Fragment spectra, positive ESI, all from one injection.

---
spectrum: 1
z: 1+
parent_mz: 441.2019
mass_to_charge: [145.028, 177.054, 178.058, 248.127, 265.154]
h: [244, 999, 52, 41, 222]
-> Diferuloyl putrescine, C24H28N2O6, [M+H]+, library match (level 2). SMILES c1cc(O)c(OC)cc1C=CC(=O)NCCCCNC(=O)C=Cc1ccc(O)c(OC)c1. Retention 3.8 min.

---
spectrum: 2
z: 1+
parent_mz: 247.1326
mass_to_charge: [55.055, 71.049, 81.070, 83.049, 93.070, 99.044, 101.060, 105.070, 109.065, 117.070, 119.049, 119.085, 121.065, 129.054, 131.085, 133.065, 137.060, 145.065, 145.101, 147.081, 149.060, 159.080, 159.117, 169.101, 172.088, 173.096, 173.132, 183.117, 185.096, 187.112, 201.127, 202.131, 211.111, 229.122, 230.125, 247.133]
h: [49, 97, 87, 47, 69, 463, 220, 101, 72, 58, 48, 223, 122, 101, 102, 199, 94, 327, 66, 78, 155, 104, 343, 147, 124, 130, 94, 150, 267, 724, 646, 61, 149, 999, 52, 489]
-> Composition C15H19O3+; not identified further. Retention 4.0 min.

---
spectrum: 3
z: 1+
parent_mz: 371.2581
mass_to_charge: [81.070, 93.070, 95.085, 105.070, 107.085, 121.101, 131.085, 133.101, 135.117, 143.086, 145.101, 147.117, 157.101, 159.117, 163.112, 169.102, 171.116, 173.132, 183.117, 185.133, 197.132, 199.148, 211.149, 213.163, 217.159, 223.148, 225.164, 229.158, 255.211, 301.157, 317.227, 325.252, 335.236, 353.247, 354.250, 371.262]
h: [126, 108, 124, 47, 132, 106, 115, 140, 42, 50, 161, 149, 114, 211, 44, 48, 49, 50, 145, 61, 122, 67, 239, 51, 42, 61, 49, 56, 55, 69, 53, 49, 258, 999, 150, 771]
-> Not annotated. Retention 4.0 min.

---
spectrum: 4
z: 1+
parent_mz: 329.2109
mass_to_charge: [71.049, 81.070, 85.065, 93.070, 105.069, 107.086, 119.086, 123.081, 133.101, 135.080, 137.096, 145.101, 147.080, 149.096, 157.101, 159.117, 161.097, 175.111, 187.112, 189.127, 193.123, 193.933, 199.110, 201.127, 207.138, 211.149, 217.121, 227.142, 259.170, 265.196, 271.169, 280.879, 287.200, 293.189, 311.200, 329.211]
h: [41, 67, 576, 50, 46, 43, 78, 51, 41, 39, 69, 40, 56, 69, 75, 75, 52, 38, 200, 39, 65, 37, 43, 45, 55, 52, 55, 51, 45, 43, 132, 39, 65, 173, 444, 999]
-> Composition C21H29O3+; not identified further. Retention 3.8 min.

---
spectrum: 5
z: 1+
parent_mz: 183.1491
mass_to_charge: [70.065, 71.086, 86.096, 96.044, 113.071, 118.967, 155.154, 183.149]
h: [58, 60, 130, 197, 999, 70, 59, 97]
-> Composition C10H19N2O+; not identified further. Retention 3.9 min.

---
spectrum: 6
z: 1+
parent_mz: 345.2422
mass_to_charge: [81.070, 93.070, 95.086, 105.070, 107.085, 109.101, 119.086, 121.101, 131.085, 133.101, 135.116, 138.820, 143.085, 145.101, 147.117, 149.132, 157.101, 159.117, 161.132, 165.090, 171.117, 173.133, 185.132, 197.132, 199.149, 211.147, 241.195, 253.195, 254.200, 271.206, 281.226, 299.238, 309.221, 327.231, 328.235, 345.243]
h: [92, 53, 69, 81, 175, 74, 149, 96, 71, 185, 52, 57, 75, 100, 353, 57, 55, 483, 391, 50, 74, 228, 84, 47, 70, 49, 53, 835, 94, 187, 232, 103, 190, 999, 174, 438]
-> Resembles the [M+H-H2O]+ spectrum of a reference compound (CC1(C(=O)O)CCCC2(C)C1CCC13CC(CCC21)C1(CO)OC31, m/z 317.2111); the precursor differs by +C2H4. That gives C22H33O3+. Treat the relationship as a lead only. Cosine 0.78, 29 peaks. Retention 4.0 min.

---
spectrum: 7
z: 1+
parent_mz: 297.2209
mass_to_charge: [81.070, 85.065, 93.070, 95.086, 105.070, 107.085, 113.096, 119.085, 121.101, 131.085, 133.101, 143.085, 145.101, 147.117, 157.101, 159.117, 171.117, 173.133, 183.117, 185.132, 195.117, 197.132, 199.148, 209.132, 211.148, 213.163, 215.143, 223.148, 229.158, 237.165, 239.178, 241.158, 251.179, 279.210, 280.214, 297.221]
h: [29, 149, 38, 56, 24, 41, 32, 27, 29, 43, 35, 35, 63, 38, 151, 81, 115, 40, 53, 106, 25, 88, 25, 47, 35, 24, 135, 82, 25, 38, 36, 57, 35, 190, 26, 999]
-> Composition C21H29O+; not identified further. Likely class: Steroids and steroid derivatives. Retention 4.0 min.

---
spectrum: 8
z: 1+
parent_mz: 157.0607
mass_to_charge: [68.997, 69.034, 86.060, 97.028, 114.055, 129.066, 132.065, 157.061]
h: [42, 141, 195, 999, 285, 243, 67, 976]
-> Composition C6H9N2O3+; not identified further. May be an in-source fragment. Retention 4.0 min.

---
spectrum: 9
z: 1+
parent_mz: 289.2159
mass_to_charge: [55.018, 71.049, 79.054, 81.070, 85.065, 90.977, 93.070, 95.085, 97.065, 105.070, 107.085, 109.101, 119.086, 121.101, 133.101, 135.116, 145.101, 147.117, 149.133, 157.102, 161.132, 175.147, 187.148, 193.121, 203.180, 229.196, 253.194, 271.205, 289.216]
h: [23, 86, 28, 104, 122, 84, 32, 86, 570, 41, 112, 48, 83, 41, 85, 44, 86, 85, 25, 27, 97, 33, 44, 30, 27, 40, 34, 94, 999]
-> Composition C19H29O2+; not identified further. Retention 4.1 min.

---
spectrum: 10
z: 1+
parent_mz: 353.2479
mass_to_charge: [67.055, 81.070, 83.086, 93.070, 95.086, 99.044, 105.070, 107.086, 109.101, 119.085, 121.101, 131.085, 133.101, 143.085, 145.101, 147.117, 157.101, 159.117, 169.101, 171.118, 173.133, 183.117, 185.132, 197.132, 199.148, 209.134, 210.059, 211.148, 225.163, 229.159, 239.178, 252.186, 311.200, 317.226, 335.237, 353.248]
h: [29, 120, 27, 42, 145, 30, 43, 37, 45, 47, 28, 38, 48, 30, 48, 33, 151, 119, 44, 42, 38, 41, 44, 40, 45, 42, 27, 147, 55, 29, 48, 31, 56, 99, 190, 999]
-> Composition C24H33O2+; not identified further. Retention 3.9 min.

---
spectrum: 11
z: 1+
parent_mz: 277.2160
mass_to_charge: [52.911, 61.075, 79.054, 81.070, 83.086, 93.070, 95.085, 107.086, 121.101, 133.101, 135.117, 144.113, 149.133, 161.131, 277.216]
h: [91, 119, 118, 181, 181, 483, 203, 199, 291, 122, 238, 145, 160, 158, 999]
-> Composition C18H29O2+; not identified further. Retention 3.8 min.

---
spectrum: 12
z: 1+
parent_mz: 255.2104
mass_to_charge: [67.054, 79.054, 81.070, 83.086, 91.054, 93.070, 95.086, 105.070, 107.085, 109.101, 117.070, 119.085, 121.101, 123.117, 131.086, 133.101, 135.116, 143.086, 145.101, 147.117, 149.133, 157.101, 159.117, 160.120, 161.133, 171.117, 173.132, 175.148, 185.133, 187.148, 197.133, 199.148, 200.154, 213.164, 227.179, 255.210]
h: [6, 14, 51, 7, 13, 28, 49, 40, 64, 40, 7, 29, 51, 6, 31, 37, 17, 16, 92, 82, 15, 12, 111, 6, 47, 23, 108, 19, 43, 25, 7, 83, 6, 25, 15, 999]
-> Composition C19H27+; not identified further. Retention 4.0 min.

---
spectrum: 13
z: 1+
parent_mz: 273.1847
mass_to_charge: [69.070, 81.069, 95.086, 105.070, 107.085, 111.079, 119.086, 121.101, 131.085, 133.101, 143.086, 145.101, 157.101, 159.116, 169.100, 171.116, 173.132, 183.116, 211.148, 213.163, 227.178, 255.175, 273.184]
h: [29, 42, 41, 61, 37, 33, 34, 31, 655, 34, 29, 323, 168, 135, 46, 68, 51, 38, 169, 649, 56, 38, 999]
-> Composition C18H25O2+; not identified further. Retention 3.7 min.
Chance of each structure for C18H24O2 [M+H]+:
  CC1(CC(=O)O)CCCC2(C)c3ccccc3CCC12 (in silico): 0.09
  COC(=O)C1(C)CCCC2(C)c3ccccc3CCC12: 0.04
  Cc1ccc2c(c1)C1(C)CCCC(C)(C(=O)O)C1CC2: 0.03
  not listed: 0.84

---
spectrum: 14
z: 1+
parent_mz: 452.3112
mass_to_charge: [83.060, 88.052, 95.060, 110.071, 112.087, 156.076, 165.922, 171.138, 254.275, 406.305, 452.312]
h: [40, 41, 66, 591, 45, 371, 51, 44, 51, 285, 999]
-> Ion C24H42N3O5+, likely [M+H]+ of C24H41N3O5; structure open. Likely class: Carboxylic acids and derivatives. Retention 4.0 min.
Chance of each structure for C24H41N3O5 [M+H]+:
  O=C(O)CCCCCCCCCCCCCCCCC(=O)NC(Cc1cnc[nH]1)C(=O)O (in silico): 0.12
  O=C(CCCCCCCC1OC1CCCCCCCCO)NC(Cc1cnc[nH]1)C(=O)O (in silico): 0.04
  not listed: 0.84

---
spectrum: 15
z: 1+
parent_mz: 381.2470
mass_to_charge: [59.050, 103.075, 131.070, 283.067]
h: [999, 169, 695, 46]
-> Ion C18H37O8+, likely [M+H]+ of C18H36O8; structure open. Retention 3.9 min.
Chance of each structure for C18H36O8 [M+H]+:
  CC(O)COC(C)COC(C)COC(C)COC(C)COC(C)C(=O)O (in silico): 0.18
  CC(O)COC(C)COC(C)COC(C)C(=O)OC(C)COC(C)CO: 0.05
  CC(O)COC(C)COC(C)COC(C)COC(C)COCCC(=O)O: 0.03
  not listed: 0.74

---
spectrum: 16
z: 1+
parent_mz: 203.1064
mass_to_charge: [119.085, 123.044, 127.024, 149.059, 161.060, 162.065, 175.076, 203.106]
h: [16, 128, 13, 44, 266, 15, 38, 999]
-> Composition C13H15O2+; not identified further. May be an in-source fragment. Retention 3.7 min.

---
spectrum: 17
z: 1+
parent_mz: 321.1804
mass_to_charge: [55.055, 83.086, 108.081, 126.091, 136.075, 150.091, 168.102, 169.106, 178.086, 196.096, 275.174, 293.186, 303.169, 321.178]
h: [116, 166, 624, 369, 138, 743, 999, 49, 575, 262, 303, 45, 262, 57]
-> Ion C17H25N2O4+, likely [M+H]+ of C17H24N2O4; structure open. Retention 3.7 min.

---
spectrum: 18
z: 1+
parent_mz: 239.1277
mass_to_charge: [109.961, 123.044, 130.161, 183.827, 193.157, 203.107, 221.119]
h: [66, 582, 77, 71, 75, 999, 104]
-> Ion C13H19O4+, likely [M+H]+ of C13H18O4; structure open. Retention 3.7 min.
Chance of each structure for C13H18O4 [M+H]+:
  7-(3,5-dihydroxyphenyl)heptanoic acid, O=C(O)CCCCCCc1cc(O)cc(O)c1 (in silico): 0.19
  not listed: 0.81

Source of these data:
Organism: Rattus
Acquired on: Q Exactive
Study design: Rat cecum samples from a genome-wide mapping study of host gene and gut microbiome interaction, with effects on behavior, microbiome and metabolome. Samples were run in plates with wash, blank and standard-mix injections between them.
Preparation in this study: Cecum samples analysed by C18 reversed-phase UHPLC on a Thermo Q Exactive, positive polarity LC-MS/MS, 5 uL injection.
Material: cecum
Method: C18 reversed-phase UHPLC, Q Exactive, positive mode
Title: SEED - Rat Cecum
Accession: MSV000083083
